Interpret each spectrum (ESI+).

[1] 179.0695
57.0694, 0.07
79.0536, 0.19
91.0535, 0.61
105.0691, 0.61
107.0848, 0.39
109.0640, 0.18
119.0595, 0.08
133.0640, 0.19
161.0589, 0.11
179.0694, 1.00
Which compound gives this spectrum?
Ion formula C10H11O3+; adduct and structure open. Estimated probability 1.00. Retention 8.9 min.

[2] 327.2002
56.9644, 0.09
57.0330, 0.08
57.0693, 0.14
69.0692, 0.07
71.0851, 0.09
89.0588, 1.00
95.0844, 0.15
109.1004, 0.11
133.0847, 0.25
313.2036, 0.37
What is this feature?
[M+H]+ of C14H30O8: heptaethylene glycol, OCCOCCOCCOCCOCCOCCOCCO. Class: Organooxygen compounds. Estimated probability 0.91. Retention 8.6 min.
Structure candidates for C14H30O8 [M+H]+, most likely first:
heptaethylene glycol, OCCOCCOCCOCCOCCOCCOCCO (91%)
not listed (9%)

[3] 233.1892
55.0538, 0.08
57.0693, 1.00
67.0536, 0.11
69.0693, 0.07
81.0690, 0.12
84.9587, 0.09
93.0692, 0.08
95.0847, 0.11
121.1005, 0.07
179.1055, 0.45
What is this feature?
Ion formula C16H25O+; adduct and structure open. Estimated probability 0.99. Retention 9.3 min.

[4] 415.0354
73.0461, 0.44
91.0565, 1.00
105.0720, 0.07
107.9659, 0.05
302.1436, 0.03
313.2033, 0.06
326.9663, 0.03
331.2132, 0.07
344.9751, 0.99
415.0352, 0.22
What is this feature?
No annotation. Retention 9.3 min.

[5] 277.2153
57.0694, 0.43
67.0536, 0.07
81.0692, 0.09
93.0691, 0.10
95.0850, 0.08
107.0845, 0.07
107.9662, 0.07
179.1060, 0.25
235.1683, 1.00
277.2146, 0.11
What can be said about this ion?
Ion formula C18H29O2+; adduct and structure open. Estimated probability 1.00. Retention 9.8 min.

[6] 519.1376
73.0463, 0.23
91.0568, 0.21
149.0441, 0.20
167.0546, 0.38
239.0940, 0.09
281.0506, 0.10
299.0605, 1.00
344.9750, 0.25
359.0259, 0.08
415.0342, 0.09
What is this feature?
No confident match or formula. Retention 9.4 min.

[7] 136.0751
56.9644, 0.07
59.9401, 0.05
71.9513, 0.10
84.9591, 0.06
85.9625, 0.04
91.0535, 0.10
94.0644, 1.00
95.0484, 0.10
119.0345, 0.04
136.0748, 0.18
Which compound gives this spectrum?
Ion formula C8H10NO+; adduct and structure open. Estimated probability 1.00. Retention 9.3 min.

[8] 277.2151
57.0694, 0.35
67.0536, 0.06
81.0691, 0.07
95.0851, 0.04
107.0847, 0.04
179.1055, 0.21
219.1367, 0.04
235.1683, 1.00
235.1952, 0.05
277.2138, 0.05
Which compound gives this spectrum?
Ion formula C18H29O2+; adduct and structure open. Estimated probability 1.00. Retention 8.9 min.

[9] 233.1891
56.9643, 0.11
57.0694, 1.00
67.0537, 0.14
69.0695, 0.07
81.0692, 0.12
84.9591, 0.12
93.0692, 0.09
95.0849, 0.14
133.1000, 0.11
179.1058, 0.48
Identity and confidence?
Ion formula C16H25O+; adduct and structure open. Estimated probability 0.99. Retention 9.6 min.

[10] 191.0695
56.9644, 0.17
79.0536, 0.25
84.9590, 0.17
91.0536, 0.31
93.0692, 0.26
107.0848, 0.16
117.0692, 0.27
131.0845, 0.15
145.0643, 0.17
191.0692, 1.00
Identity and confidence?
Ion formula C11H11O3+; adduct and structure open. Estimated probability 0.99. Retention 9.3 min.

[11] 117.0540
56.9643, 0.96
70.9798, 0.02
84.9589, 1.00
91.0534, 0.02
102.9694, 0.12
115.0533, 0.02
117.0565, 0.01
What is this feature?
No confident match or formula. Retention 8.9 min.

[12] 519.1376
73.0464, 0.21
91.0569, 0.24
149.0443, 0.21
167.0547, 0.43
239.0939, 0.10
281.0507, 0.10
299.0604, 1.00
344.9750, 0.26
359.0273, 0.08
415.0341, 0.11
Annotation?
Not annotated. Retention 9.8 min.

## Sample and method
MS platform: Orbitrap Fusion Lumos
This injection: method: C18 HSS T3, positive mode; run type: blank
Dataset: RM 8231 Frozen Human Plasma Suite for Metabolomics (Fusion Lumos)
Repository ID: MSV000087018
